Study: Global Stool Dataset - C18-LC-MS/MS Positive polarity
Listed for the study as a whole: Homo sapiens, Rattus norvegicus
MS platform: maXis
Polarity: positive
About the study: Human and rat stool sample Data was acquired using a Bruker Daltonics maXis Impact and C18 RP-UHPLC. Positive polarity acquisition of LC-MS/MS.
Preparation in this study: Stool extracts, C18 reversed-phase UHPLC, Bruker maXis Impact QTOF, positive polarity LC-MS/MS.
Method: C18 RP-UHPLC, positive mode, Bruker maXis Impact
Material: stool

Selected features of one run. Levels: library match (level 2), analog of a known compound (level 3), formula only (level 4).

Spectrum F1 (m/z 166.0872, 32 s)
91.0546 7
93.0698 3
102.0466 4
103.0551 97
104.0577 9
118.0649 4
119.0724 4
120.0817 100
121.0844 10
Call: Best structure, with high confidence: Phenylalanine, NC(Cc1ccccc1)C(=O)O (C9H11NO2, [M+H]+). Class: Carboxylic acids and derivatives. Confidence 0.93.
Peak assignments: m/z 91.0546 C7H7+ benzyl/tropylium; m/z 103.0551 C8H7+; m/z 120.0817 C8H10N+ phenylalanine immonium
Ranked candidates for C9H11NO2 [M+H]+: 93% Phenylalanine, NC(Cc1ccccc1)C(=O)O; 7% not listed

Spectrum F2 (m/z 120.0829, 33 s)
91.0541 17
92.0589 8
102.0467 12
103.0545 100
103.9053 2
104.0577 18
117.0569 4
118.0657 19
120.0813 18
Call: The ion is C8H10N+. Confidence 0.92.
Peak assignments: m/z 91.0541 C7H7+; m/z 103.0545 C8H7+; m/z 120.0813 precursor

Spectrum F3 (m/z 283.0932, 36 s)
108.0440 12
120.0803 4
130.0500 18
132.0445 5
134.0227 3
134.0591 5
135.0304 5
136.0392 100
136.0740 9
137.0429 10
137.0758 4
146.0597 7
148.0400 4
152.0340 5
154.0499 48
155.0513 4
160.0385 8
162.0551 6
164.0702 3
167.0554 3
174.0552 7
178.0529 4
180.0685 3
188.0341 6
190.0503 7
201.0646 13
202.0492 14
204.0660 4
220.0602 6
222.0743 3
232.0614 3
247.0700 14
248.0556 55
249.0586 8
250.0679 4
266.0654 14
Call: Ion C12H15N2O6+, likely [M+H]+ of C12H14N2O6; structure open. Class: Carboxylic acids and derivatives. Confidence 0.99.
Peak assignments: m/z 108.0440 C6H6NO+; m/z 120.0803 C8H10N+; m/z 130.0500 C5H8NO3+; m/z 132.0445 C8H6NO+; m/z 134.0591 C8H8NO+; m/z 136.0392 C7H6NO2+; m/z 136.0740 C8H10NO+; m/z 146.0597 C9H8NO+; m/z 152.0340 C7H6NO3+; m/z 154.0499 C7H8NO3+; m/z 160.0385 C9H6NO2+; m/z 162.0551 C9H8NO2+; m/z 174.0552 C10H8NO2+; m/z 188.0341 C10H6NO3+; m/z 190.0503 C10H8NO3+; m/z 201.0646 C11H9N2O2+; m/z 202.0492 C11H8NO3+; m/z 220.0602 C11H10NO4+; m/z 247.0700 C12H11N2O4+; m/z 248.0556 C12H10NO5+; m/z 266.0654 C12H12NO6+

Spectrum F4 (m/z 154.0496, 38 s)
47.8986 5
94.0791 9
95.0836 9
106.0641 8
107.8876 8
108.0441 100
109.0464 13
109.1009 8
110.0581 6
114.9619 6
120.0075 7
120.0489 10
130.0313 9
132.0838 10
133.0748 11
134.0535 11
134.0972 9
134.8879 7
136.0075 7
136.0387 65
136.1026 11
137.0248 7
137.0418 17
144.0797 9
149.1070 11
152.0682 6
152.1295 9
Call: Ion C7H8NO3+, likely [M+H]+ of C7H7NO3; structure open. Confidence 0.92.
Peak assignments: m/z 108.0441 C6H6NO+; m/z 136.0387 C7H6NO2+
Ranked candidates for C7H7NO3 [M+H]+: 7% 3-Hydroxyanthranilic acid, Nc1c(O)cccc1C(=O)O; 3% O=C1C=CC(CO)=CC1=NO; 90% not listed

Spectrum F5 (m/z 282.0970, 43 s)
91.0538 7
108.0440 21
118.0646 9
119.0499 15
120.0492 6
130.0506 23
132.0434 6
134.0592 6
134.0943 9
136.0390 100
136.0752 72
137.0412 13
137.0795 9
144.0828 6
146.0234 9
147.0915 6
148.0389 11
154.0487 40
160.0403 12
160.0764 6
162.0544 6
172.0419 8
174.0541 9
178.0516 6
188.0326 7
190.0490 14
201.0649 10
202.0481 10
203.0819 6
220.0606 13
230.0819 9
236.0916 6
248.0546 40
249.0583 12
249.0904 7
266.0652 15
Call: Ion C13H16NO6+, likely [M+H]+ of C13H15NO6; structure open. Confidence 0.81.
Peak assignments: m/z 91.0538 C7H7+; m/z 108.0440 C6H6NO+; m/z 118.0646 C8H8N+; m/z 119.0499 C8H7O+; m/z 130.0506 C5H8NO3+; m/z 132.0434 C8H6NO+; m/z 134.0592 C8H8NO+; m/z 136.0390 C7H6NO2+; m/z 136.0752 C8H10NO+; m/z 148.0389 C8H6NO2+; m/z 154.0487 C7H8NO3+; m/z 160.0403 C9H6NO2+; m/z 160.0764 C10H10NO+; m/z 162.0544 C9H8NO2+; m/z 174.0541 C10H8NO2+; m/z 188.0326 C10H6NO3+; m/z 190.0490 C10H8NO3+; m/z 202.0481 C11H8NO3+; m/z 220.0606 C11H10NO4+; m/z 236.0916 C12H14NO4+; m/z 248.0546 C12H10NO5+; m/z 266.0652 C12H12NO6+

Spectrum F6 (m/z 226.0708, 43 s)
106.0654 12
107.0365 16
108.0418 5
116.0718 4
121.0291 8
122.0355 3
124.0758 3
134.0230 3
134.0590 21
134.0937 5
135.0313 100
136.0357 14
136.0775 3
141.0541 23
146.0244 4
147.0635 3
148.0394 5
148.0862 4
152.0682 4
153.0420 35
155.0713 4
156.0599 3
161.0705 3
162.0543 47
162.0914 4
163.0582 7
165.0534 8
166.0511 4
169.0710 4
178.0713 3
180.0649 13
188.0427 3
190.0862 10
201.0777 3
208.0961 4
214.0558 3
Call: The ion is C10H12NO5+. Confidence 1.00.
Peak assignments: m/z 106.0654 C7H8N+; m/z 121.0291 C7H5O2+; m/z 134.0590 C8H8NO+; m/z 141.0541 C7H9O3+; m/z 148.0394 C8H6NO2+; m/z 162.0543 C9H8NO2+; m/z 165.0534 C9H9O3+; m/z 180.0649 C9H10NO3+

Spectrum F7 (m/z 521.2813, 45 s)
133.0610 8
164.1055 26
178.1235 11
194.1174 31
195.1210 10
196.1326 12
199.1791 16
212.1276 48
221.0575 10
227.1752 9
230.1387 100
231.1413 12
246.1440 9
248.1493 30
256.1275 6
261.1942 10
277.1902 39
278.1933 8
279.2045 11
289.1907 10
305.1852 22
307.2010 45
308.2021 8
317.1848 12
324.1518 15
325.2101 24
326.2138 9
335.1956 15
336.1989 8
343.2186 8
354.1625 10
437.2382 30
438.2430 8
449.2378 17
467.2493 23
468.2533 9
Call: Ion C22H41N4O10+, likely [M+H]+ of C22H40N4O10; structure open. Class: Carboxylic acids and derivatives. Confidence 0.91.
Peak assignments: m/z 133.0610 C4H9N2O3+; m/z 164.1055 C10H14NO+; m/z 178.1235 C11H16NO+; m/z 194.1174 C11H16NO2+; m/z 196.1326 C11H18NO2+; m/z 199.1791 C11H23N2O+; m/z 212.1276 C11H18NO3+; m/z 227.1752 C12H23N2O2+; m/z 230.1387 C11H20NO4+; m/z 246.1440 C10H20N3O4+; m/z 248.1493 C11H22NO5+; m/z 256.1275 C11H18N3O4+; m/z 261.1942 C16H25N2O+; m/z 277.1902 C16H25N2O2+; m/z 279.2045 C16H27N2O2+; m/z 307.2010 C17H27N2O3+; m/z 336.1989 C15H30NO7+; m/z 343.2186 C12H31N4O7+; m/z 467.2493 C22H35N4O7+

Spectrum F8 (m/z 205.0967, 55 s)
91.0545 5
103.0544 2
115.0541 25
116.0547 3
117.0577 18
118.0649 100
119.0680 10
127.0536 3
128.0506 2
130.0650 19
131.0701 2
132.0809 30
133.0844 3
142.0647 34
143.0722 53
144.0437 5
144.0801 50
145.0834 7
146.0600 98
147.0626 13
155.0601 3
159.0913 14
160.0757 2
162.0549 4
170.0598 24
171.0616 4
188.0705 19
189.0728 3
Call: Tryptophan, C11H12N2O2, [M+H]+, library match (level 2). SMILES OC(=O)C(N)Cc1c[nH]c2ccccc12. Compound class: Organoheterocyclic compounds / Indoles and derivatives.
Peak assignments: m/z 91.0545 C7H7+; m/z 115.0541 C9H7+; m/z 118.0649 C8H8N+ from *c1c[nH]c2ccccc12; m/z 127.0536 C10H7+; m/z 130.0650 C9H8N+ indolylmethyl (quinolinium); m/z 132.0809 C9H10N+ from *Cc1c[nH]c2ccccc12; m/z 142.0647 C10H8N+; m/z 144.0801 C10H10N+; m/z 146.0600 C9H8NO+; m/z 159.0913 C10H11N2+ tryptophan immonium; m/z 170.0598 C11H8NO+; m/z 188.0705 C11H10NO2+
